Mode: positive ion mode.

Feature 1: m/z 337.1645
strong (>30%): 337.1630 [C18H25O6+ (precursor)] 319.1908 319.1534 [C18H23O5+ loss of H2O] 291.1596 [C17H23O4+ loss of CH2O2] 273.1488 [C17H21O3+ loss of CH2O2 + H2O] 235.1330 [C14H19O3+] 217.1222 [C14H17O2+] 151.0753 [C9H11O2+]
medium (5-30%): 301.1798 301.1438 [C18H21O4+ loss of 2 H2O] 277.1429 [C16H21O4+ loss of C2H4O2] 273.1850 259.1336 [C16H19O3+ loss of C2H6O3] 245.1542 [C16H21O2+ loss of C2H4O4] 245.1170 [C15H17O3+ loss of C3H8O3] 231.1380 [C15H19O2+] 227.1440 [C16H19O+] 213.1276 [C15H17O+] 199.1120 [C14H15O+] 189.1274 [C13H17O+] 175.1118 [C12H15O+] 173.1327 [C13H17+] 171.1171 [C13H15+] 161.0967 [C11H13O+] 159.1169 [C12H15+] 157.1011 [C12H13+] 145.1013 133.1015 [C10H13+] 123.0804 [C8H11O+] 121.1014 [C9H13+] 119.0855 [C9H11+] 109.0648 [C7H9O+] 107.0857 [C8H11+] 105.0698 [C8H9+] 97.0285 [C5H5O2+] 95.0856 [C7H11+]
Annotation: Composition C18H25O6+; not identified further. Estimated probability 1.00. It comes off at 444 s.

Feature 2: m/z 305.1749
strong (>30%): 305.1748 [C18H25O4+ (precursor)] 287.1643 [C18H23O3+ loss of H2O] 259.1697 [C17H23O2+ loss of CH2O2]
medium (5-30%): 287.1289 287.1007 269.1541 [C18H21O2+ loss of 2 H2O] 245.1536 [C16H21O2+ loss of C2H4O2] 245.1175 [C15H17O3+ loss of C3H8O] 241.1589 [C17H21O+ loss of CH2O2 + H2O] 227.1429 [C16H19O+ loss of C2H6O3] 217.1588 [C15H21O+ loss of C3H4O3] 213.1271 [C15H17O+ loss of C3H8O3] 203.1431 [C14H19O+] 203.1069 [C13H15O2+] 201.1275 [C14H17O+] 199.1483 [C15H19+] 199.1121 [C14H15O+] 187.1117 [C13H15O+] 185.1325 [C14H17+] 185.0965 [C13H13O+] 175.1118 [C12H15O+] 173.1328 [C13H17+] 171.1168 [C13H15+] 163.0755 [C10H11O2+] 161.0960 [C11H13O+] 159.1170 [C12H15+] 157.1013 [C12H13+] 145.1011 143.0855 [C11H11+] 135.0803 [C9H11O+] 133.1012 [C10H13+] 121.1012 [C9H13+] 119.0855 [C9H11+] 109.0647 [C7H9O+] 107.0856 [C8H11+] 83.0494 [C5H7O+]
Annotation: Composition C18H25O4+; not identified further. Estimated probability 1.00. It comes off at 456 s.

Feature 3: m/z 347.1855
strong (>30%): 347.1849 [C20H27O5+ (precursor)] 329.1750 [C20H25O4+ loss of H2O]
medium (5-30%): 329.1385 311.1647 [C20H23O3+ loss of 2 H2O] 301.1804 [C19H25O3+ loss of CH2O2] 301.1440 [C18H21O4+ loss of C2H6O] 287.1647 [C18H23O3+ loss of C2H4O2] 283.1694 [C19H23O2+ loss of CH2O2 + H2O] 269.1539 [C18H21O2+ loss of C2H6O3] 257.1532 [C17H21O2+ loss of C3H6O3] 255.1386 [C17H19O2+ loss of C3H8O3] 241.1588 [C17H21O+] 241.1229 [C16H17O2+] 227.1438 [C16H19O+] 227.1076 [C15H15O2+] 223.1483 [C17H19+] 213.1274 [C15H17O+] 199.1122 [C14H15O+] 195.1172 [C15H15+] 187.1116 [C13H15O+] 185.1325 [C14H17+] 183.1175 [C14H15+] 173.0959 [C12H13O+] 171.1168 [C13H15+] 159.1171 [C12H15+] 157.1017 [C12H13+] 149.0963 [C10H13O+] 145.1017 135.0804 [C9H11O+] 133.1012 [C10H13+] 131.0858 [C10H11+] 123.0805 [C8H11O+] 121.1015 [C9H13+] 119.0857 [C9H11+] 107.0857 [C8H11+] 93.0699 [C7H9+]
Annotation: Composition C20H27O5+; not identified further. Estimated probability 1.00. It comes off at 453 s.

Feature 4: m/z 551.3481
strong (>30%): 551.3484 [C33H47N2O5+ (precursor)] 471.2857 [C27H39N2O5+ loss of C6H8] 303.2069 [C18H27N2O2+]
medium (5-30%): 453.2749 [C27H37N2O4+ loss of C6H10O] 285.1964 [C18H25N2O+] 152.1072 [C9H14NO+]
weak (<5%): 533.3381 [C33H45N2O4+ loss of H2O] 383.2686 178.1228 151.0754 [C9H11O2+] 150.0917 138.0913 [C8H12NO+] 136.1124 [C9H14N+] 134.0966 [C9H12N+] 133.0648 131.0856 [C10H11+] 123.0804 [C8H11O+] 122.0966 [C8H12N+] 121.1014 107.0855 105.0700 [C8H9+] 95.0857 [C7H11+] 95.0493 93.0701 [C7H9+]
Annotation: Composition C33H47N2O5+; not identified further. Estimated probability 0.97. It comes off at 452 s.

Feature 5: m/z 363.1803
strong (>30%): 363.1792 [C20H27O6+ (precursor)] 345.1700 [C20H25O5+ loss of H2O] 299.1642 [C19H23O3+ loss of CH2O2 + H2O]
medium (5-30%): 327.1595 [C20H23O4+ loss of 2 H2O] 322.1089 317.1748 [C19H25O4+ loss of CH2O2] 303.1596 [C18H23O4+ loss of C2H4O2] 285.1487 [C18H21O3+ loss of C2H6O3] 281.1538 [C19H21O2+ loss of CH6O4] 271.1693 [C18H23O2+ loss of C2H4O4] 271.1354 267.1384 [C18H19O2+ loss of C2H8O4] 257.1534 [C17H21O2+] 243.1386 [C16H19O2+] 239.1428 [C17H19O+] 229.1229 [C15H17O2+] 215.1074 [C14H15O2+] 213.1280 [C15H17O+] 211.1478 [C16H19+] 201.1282 [C14H17O+] 197.1324 [C15H17+] 183.1169 [C14H15+] 175.1116 [C12H15O+] 173.0969 [C12H13O+] 171.1172 [C13H15+] 161.0966 [C11H13O+] 159.1167 [C12H15+] 157.1014 [C12H13+] 145.1012 135.0805 [C9H11O+] 133.1012 [C10H13+] 121.0651 [C8H9O+] 119.0855 [C9H11+] 107.0856 [C8H11+] 105.0700 [C8H9+] 81.0701 [C6H9+]
Annotation: C20H27O6+; most likely C20H26O6 as [M+H]+. No structure assigned. Estimated probability 0.93. It comes off at 451 s.

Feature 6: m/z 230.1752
strong (>30%): 198.1490 [C11H20NO2+ loss of CH4O] 135.1169 [C10H15+ loss of C2H9NO3]
medium (5-30%): 170.1540 [C10H20NO+ loss of C2H4O2] 163.1119 [C11H15O+ loss of CH9NO2] 153.1275 [C10H17O+ loss of C2H7NO2] 152.1436 [C10H18N+ loss of C2H6O3] 121.1013 [C9H13+] 107.0856 [C8H11+] 97.0649 [C6H9O+] 93.0700 [C7H9+] 81.0701 [C6H9+]
weak (<5%): 180.1384 [C11H18NO+ loss of CH6O2] 109.1012 95.0857 [C7H11+]
Annotation: C12H24NO3+; most likely C12H23NO3 as [M+H]+. No structure assigned. Estimated probability 1.00. It comes off at 452 s.

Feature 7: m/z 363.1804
strong (>30%): 363.1794 [C20H27O6+ (precursor)] 345.1700 [C20H25O5+ loss of H2O] 299.1644 [C19H23O3+ loss of CH2O2 + H2O]
medium (5-30%): 345.2068 327.1589 [C20H23O4+ loss of 2 H2O] 322.1080 322.0302 317.1750 [C19H25O4+ loss of CH2O2] 303.1593 [C18H23O4+ loss of C2H4O2] 285.1486 [C18H21O3+ loss of C2H6O3] 281.1544 [C19H21O2+ loss of CH6O4] 271.1696 [C18H23O2+ loss of C2H4O4] 267.1382 [C18H19O2+ loss of C2H8O4] 257.1534 [C17H21O2+] 243.1378 [C16H19O2+] 239.1441 [C17H19O+] 225.1276 [C16H17O+] 217.1228 [C14H17O2+] 211.1494 197.1330 [C15H17+] 187.1119 [C13H15O+] 183.1169 [C14H15+] 175.1120 [C12H15O+] 173.1325 [C13H17+] 173.0964 [C12H13O+] 171.1169 [C13H15+] 161.0961 [C11H13O+] 159.1172 [C12H15+] 157.1013 [C12H13+] 145.1014 121.1015 [C9H13+] 121.0648 [C8H9O+] 119.0853 [C9H11+] 109.0650 [C7H9O+] 107.0856 [C8H11+] 95.0855 [C7H11+]
Annotation: C20H27O6+; most likely C20H26O6 as [M+H]+. No structure assigned. Estimated probability 0.91. It comes off at 457 s.

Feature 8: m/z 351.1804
strong (>30%): 351.1790 [C19H27O6+ (precursor)] 333.1693 [C19H25O5+ loss of H2O] 315.1589 [C19H23O4+ loss of 2 H2O] 305.1746 [C18H25O4+ loss of CH2O2] 287.1644 [C18H23O3+ loss of CH2O2 + H2O] 273.1489 [C17H21O3+ loss of C2H6O3] 269.1539 [C18H21O2+ loss of CH6O4] 245.1539 [C16H21O2+] 227.1441 [C16H19O+] 213.1273 [C15H17O+] 171.1169 [C13H15+] 159.1170 [C12H15+] 157.1010 [C12H13+] 145.1013 133.1010 [C10H13+] 119.0856 [C9H11+] 105.0700 [C8H9+] 95.0857 [C7H11+]
medium (5-30%): 333.2065 319.1536 [C18H23O5+ loss of CH4O] 259.1693 [C17H23O2+ loss of C2H4O4] 259.1336 [C16H19O3+ loss of C3H8O3] 241.1226 [C16H17O2+] 231.1377 [C15H19O2+] 219.1019 [C13H15O3+] 203.1062 [C13H15O2+] 191.1064 [C12H15O2+] 189.0915 [C12H13O2+] 175.1117 [C12H15O+] 173.0962 [C12H13O+] 161.0963 [C11H13O+] 149.0964 [C10H13O+] 121.1015 [C9H13+] 109.1012 [C8H13+] 107.0855 [C8H11+] 93.0700 [C7H9+]
Annotation: C19H27O6+; most likely C19H26O6 as [M+H]+. No structure assigned. Estimated probability 0.88. It comes off at 454 s.

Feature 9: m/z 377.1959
strong (>30%): 377.1952 [C21H29O6+ (precursor)] 359.1862 [C21H27O5+ loss of H2O]
medium (5-30%): 359.1478 345.1333 341.1754 [C21H25O4+ loss of 2 H2O] 331.1916 [C20H27O4+ loss of CH2O2] 331.1535 [C19H23O5+ loss of C2H6O] 317.1742 [C19H25O4+ loss of C2H4O2] 313.1805 [C20H25O3+ loss of CH2O2 + H2O] 299.1644 [C19H23O3+ loss of C2H6O3] 285.1851 [C19H25O2+ loss of C2H4O4] 281.1538 [C19H21O2+ loss of C2H8O4] 274.0535 271.1697 [C18H23O2+] 253.1599 [C18H21O+] 239.1435 [C17H19O+] 197.1331 [C15H17+] 187.1115 [C13H15O+] 173.0963 [C12H13O+] 171.1168 [C13H15+] 161.0965 [C11H13O+] 159.1169 [C12H15+] 157.1015 [C12H13+] 147.0809 [C10H11O+] 145.1011 143.0856 [C11H11+] 135.0804 [C9H11O+] 133.1011 [C10H13+] 123.0805 [C8H11O+] 121.1011 [C9H13+] 119.0856 [C9H11+] 109.0650 [C7H9O+] 107.0857 [C8H11+] 105.0700 [C8H9+] 95.0854 [C7H11+] 93.0700 [C7H9+]
Annotation: C21H29O6+; most likely C21H28O6 as [M+H]+. No structure assigned. Estimated probability 0.93. It comes off at 449 s.

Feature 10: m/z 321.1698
strong (>30%): 321.1690 [C18H25O5+ (precursor)] 303.1592 [C18H23O4+ loss of H2O] 257.1540 [C17H21O2+ loss of CH2O2 + H2O] 243.1375 [C16H19O2+ loss of C2H6O3]
medium (5-30%): 303.1956 285.1848 285.1487 [C18H21O3+ loss of 2 H2O] 275.1646 [C17H23O3+ loss of CH2O2] 261.1487 [C16H21O3+ loss of C2H4O2] 229.1586 [C16H21O+ loss of C2H4O4] 229.1224 [C15H17O2+ loss of C3H8O3] 215.1433 [C15H19O+] 215.1075 [C14H15O2+] 211.1476 [C16H19+] 201.1281 [C14H17O+] 201.0910 [C13H13O2+] 197.1325 [C15H17+] 187.1483 [C14H19+] 187.1117 [C13H15O+] 177.0910 [C11H13O2+] 175.1115 [C12H15O+] 173.1328 [C13H17+] 173.0962 [C12H13O+] 171.1166 [C13H15+] 161.0965 [C11H13O+] 159.1170 [C12H15+] 159.0804 [C11H11O+] 157.1012 [C12H13+] 145.1014 133.1010 [C10H13+] 121.1013 [C9H13+] 119.0857 [C9H11+] 109.1013 [C8H13+] 109.0652 [C7H9O+] 107.0856 [C8H11+] 95.0856 [C7H11+]
Annotation: C18H25O5+; most likely C18H24O5 as [M+H]+. No structure assigned. Estimated probability 0.88. It comes off at 446 s.

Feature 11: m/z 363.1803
strong (>30%): 363.1793 [C20H27O6+ (precursor)] 345.1699 [C20H25O5+ loss of H2O] 299.1642 [C19H23O3+ loss of CH2O2 + H2O]
medium (5-30%): 331.1543 [C19H23O5+ loss of CH4O] 327.1594 [C20H23O4+ loss of 2 H2O] 317.1753 [C19H25O4+ loss of CH2O2] 303.1601 [C18H23O4+ loss of C2H4O2] 285.1492 [C18H21O3+ loss of C2H6O3] 281.1540 [C19H21O2+ loss of CH6O4] 271.1694 [C18H23O2+ loss of C2H4O4] 271.1330 [C17H19O3+ loss of C3H8O3] 267.1383 [C18H19O2+ loss of C2H8O4] 257.1544 [C17H21O2+] 253.1586 [C18H21O+] 243.1376 [C16H19O2+] 239.1431 [C17H19O+] 229.1230 [C15H17O2+] 215.1069 [C14H15O2+] 211.1476 [C16H19+] 211.1125 [C15H15O+] 199.1117 [C14H15O+] 197.1321 [C15H17+] 185.1320 [C14H17+] 173.1329 [C13H17+] 171.1165 [C13H15+] 169.1011 [C13H13+] 159.1172 [C12H15+] 157.1015 [C12H13+] 145.1011 133.1015 [C10H13+] 121.1012 [C9H13+] 119.0855 [C9H11+] 109.0648 [C7H9O+] 107.0854 [C8H11+] 105.0697 [C8H9+] 95.0854 [C7H11+]
Annotation: C20H27O6+; most likely C20H26O6 as [M+H]+. No structure assigned. Estimated probability 0.94. It comes off at 445 s.

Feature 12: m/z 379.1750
strong (>30%): 379.1738 [C20H27O7+ (precursor)]
medium (5-30%): 361.2004 361.1646 [C20H25O6+ loss of H2O] 347.1455 343.1881 343.1585 333.1700 [C19H25O5+ loss of CH2O2] 319.1534 [C18H23O5+ loss of C2H4O2] 315.1967 315.1595 [C19H23O4+ loss of CH2O2 + H2O] 301.1442 [C18H21O4+ loss of C2H6O3] 297.1483 [C19H21O3+ loss of CH6O4] 287.1652 [C18H23O3+ loss of C2H4O4] 283.1391 273.1492 [C17H21O3+] 269.1530 [C18H21O2+] 255.1388 [C17H19O2+] 241.1224 [C16H17O2+] 231.1381 [C15H19O2+] 213.1277 [C15H17O+] 199.1114 [C14H15O+] 187.1125 [C13H15O+] 185.1319 [C14H17+] 177.0906 [C11H13O2+] 175.1111 [C12H15O+] 173.0959 [C12H13O+] 171.1168 [C13H15+] 157.1016 [C12H13+] 149.0961 [C10H13O+] 135.0803 [C9H11O+] 133.1014 [C10H13+] 121.1013 [C9H13+] 109.0648 [C7H9O+] 107.0857 [C8H11+] 105.0702 [C8H9+] 93.0699 [C7H9+]
Annotation: C20H27O7+; most likely C20H26O7 as [M+H]+. No structure assigned. Estimated probability 0.93. It comes off at 449 s.

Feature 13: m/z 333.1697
strong (>30%): 333.1689 [C19H25O5+ (precursor)] 315.1589 [C19H23O4+ loss of H2O] 287.1642 [C18H23O3+ loss of CH2O2]
medium (5-30%): 315.1959 297.1851 297.1490 [C19H21O3+ loss of 2 H2O] 287.1999 273.1487 [C17H21O3+ loss of C2H4O2] 269.1539 [C18H21O2+ loss of CH2O2 + H2O] 259.1689 [C17H23O2+ loss of C2H2O3] 255.1380 [C17H19O2+ loss of C2H6O3] 241.1598 [C17H21O+ loss of C2H4O4] 227.1438 [C16H19O+] 213.1270 [C15H17O+] 187.1122 [C13H15O+] 185.1326 [C14H17+] 183.1170 [C14H15+] 173.1327 [C13H17+] 173.0966 [C12H13O+] 171.1168 [C13H15+] 159.1169 [C12H15+] 157.1013 [C12H13+] 149.0964 [C10H13O+] 145.1013 143.0854 [C11H11+] 133.1012 [C10H13+] 123.0808 [C8H11O+] 119.0857 [C9H11+] 113.0599 [C6H9O2+] 109.1015 [C8H13+] 107.0856 [C8H11+] 105.0699 [C8H9+] 95.0857 [C7H11+] 93.0701 [C7H9+] 83.0493 [C5H7O+] 81.0702 [C6H9+]
Annotation: Composition C19H25O5+; not identified further. Estimated probability 1.00. It comes off at 456 s.

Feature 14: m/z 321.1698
strong (>30%): 321.1693 [C18H25O5+ (precursor)] 303.1594 [C18H23O4+ loss of H2O] 275.1646 [C17H23O3+ loss of CH2O2] 257.1536 [C17H21O2+ loss of CH2O2 + H2O]
medium (5-30%): 303.1955 285.1487 [C18H21O3+ loss of 2 H2O] 261.1482 [C16H21O3+ loss of C2H4O2] 243.1385 [C16H19O2+ loss of C2H6O3] 243.1126 233.1541 [C15H21O2+ loss of C3H4O3] 229.1587 [C16H21O+ loss of C2H4O4] 229.1229 [C15H17O2+ loss of C3H8O3] 215.1433 [C15H19O+] 201.1276 [C14H17O+] 197.1323 [C15H17+] 187.1481 [C14H19+] 187.1120 [C13H15O+] 177.0912 [C11H13O2+] 175.1118 [C12H15O+] 173.1330 [C13H17+] 173.0965 [C12H13O+] 171.1170 [C13H15+] 161.0957 [C11H13O+] 159.1170 [C12H15+] 159.0806 [C11H11O+] 157.1015 [C12H13+] 145.1015 135.0807 [C9H11O+] 133.1014 [C10H13+] 123.0804 [C8H11O+] 121.1013 [C9H13+] 119.0854 [C9H11+] 109.0651 [C7H9O+] 107.0857 [C8H11+] 105.0700 [C8H9+] 95.0855 [C7H11+]
Annotation: C18H25O5+; most likely C18H24O5 as [M+H]+. No structure assigned. Estimated probability 0.89. It comes off at 453 s.

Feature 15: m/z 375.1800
strong (>30%): 375.1790 [C21H27O6+ (precursor)]
medium (5-30%): 357.2073 357.1691 [C21H25O5+ loss of H2O] 343.1570 339.1586 [C21H23O4+ loss of 2 H2O] 329.1751 [C20H25O4+ loss of CH2O2] 315.1592 [C19H23O4+ loss of C2H4O2] 311.2007 311.1647 [C20H23O3+ loss of CH2O2 + H2O] 297.1494 [C19H21O3+ loss of C2H6O3] 283.1700 [C19H23O2+ loss of C2H4O4] 269.1541 [C18H21O2+] 251.1434 [C18H19O+] 215.1072 [C14H15O2+] 197.1318 [C15H17+] 183.1173 [C14H15+] 173.0962 [C12H13O+] 171.1174 [C13H15+] 169.1013 [C13H13+] 161.0964 [C11H13O+] 159.1171 [C12H15+] 157.1014 [C12H13+] 149.0962 [C10H13O+] 145.1015 135.0802 [C9H11O+] 133.1011 [C10H13+] 121.1012 [C9H13+] 119.0858 [C9H11+] 109.1013 [C8H13+] 109.0648 [C7H9O+] 107.0856 [C8H11+] 105.0697 [C8H9+] 95.0856 [C7H11+] 95.0492 [C6H7O+] 93.0699 [C7H9+] 81.0702 [C6H9+]
Annotation: Composition C21H27O6+; not identified further. Estimated probability 1.00. It comes off at 454 s.

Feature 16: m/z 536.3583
strong (>30%): 536.3594 [C30H50NO7+ (precursor)] 110.0965 [C7H12N+]
medium (5-30%): 518.3467 [C30H48NO6+ loss of H2O] 448.3420 [C27H46NO4+ loss of C3H4O3] 430.3330 [C27H44NO3+] 93.0699 [C7H9+]
weak (<5%): 518.2766 501.2536 500.3374 [C30H46NO5+ loss of 2 H2O] 205.1231 165.0912 161.0965 [C11H13O+] 159.1164 159.0804 [C11H11O+] 151.0758 147.1174 [C11H15+] 145.1009 135.1176 135.0802 133.1015 [C10H13+] 131.0858 [C10H11+] 123.0809 [C8H11O+] 121.0650 119.0858 [C9H11+] 109.0650 [C7H9O+] 108.0805 107.0857 [C8H11+] 105.0700 [C8H9+] 95.0859 [C7H11+] 95.0491 83.0492 81.0700 [C6H9+] 81.0337 [C5H5O+] 79.0545
Annotation: Composition C30H50NO7+; not identified further. Estimated probability 0.99. It comes off at 450 s.

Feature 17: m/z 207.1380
strong (>30%): 207.1381 [C13H19O2+ (precursor)]
medium (5-30%): 189.1273 [C13H17O+ loss of H2O] 161.1326 [C12H17+ loss of CH2O2] 147.1169 [C11H15+ loss of C2H4O2] 137.0598 [C8H9O2+ loss of C5H10] 119.0855 [C9H11+ loss of C4H8O2] 97.0649 [C6H9O+]
weak (<5%): 189.0913 183.1017 175.1119 [C12H15O+ loss of CH4O] 171.1168 [C13H15+ loss of 2 H2O] 165.1274 [C11H17O+ loss of C2H2O] 165.0909 [C10H13O2+ loss of C3H6] 161.0959 [C11H13O+ loss of C2H6O] 151.0754 [C9H11O2+ loss of C4H8] 149.0961 [C10H13O+ loss of C3H6O] 147.0806 [C10H11O+ loss of C3H8O] 145.1014 137.0960 [C9H13O+ loss of C4H6O] 135.0805 [C9H11O+ loss of C4H8O] 133.1012 [C10H13+ loss of C3H6O2] 133.0648 [C9H9O+ loss of C4H10O] 123.0805 [C8H11O+ loss of C5H8O] 121.1012 [C9H13+ loss of C4H6O2] 121.0650 [C8H9O+ loss of C5H10O] 111.0804 [C7H11O+ loss of C6H8O] 109.1009 [C8H13+ loss of C5H6O2] 109.0647 [C7H9O+ loss of C6H10O] 107.0855 [C8H11+] 105.0699 [C8H9+] 95.0855 [C7H11+] 95.0491 [C6H7O+] 93.0699 [C7H9+] 91.0544 [C7H7+] 83.0494 [C5H7O+] 81.0701 [C6H9+]
Annotation: Composition C13H19O2+; not identified further. Estimated probability 1.00. It comes off at 446 s.

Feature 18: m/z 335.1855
strong (>30%): 335.1851 [C19H27O5+ (precursor)] 317.1746 [C19H25O4+ loss of H2O] 317.1378 299.1641 [C19H23O3+ loss of 2 H2O] 289.1799 [C18H25O3+ loss of CH2O2] 271.1691 [C18H23O2+ loss of CH2O2 + H2O] 257.1541 [C17H21O2+ loss of C2H6O3] 187.1114 [C13H15O+] 171.1169 [C13H15+] 119.0856 [C9H11+] 107.0857 [C8H11+]
medium (5-30%): 289.1444 [C17H21O4+ loss of C2H6O] 275.1637 [C17H23O3+ loss of C2H4O2] 275.1312 271.1331 [C17H19O3+ loss of C2H8O2] 257.1154 243.1382 [C16H19O2+ loss of C3H8O3] 229.1237 215.1429 [C15H19O+] 215.1065 [C14H15O2+] 211.1481 [C16H19+] 201.1279 [C14H17O+] 197.1333 [C15H17+] 185.1327 [C14H17+] 183.1170 [C14H15+] 173.0965 [C12H13O+] 159.1169 [C12H15+] 157.1012 [C12H13+] 147.0805 [C10H11O+] 145.1012 133.1012 [C10H13+] 121.1013 [C9H13+] 109.1012 [C8H13+] 105.0700 [C8H9+] 95.0857 [C7H11+] 93.0701 [C7H9+]
Annotation: Composition C19H27O5+; not identified further. Estimated probability 0.99. It comes off at 455 s.

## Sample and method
Source given for the study: environmental samples
Mass spectrometer: Q Exactive
Method: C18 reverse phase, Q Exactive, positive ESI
Extract: solid phase extraction (PPL), methanol
Material: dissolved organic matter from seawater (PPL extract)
Data set: Lab ETNP 2017 and 2018
Tags: DOM, marine metabolomes
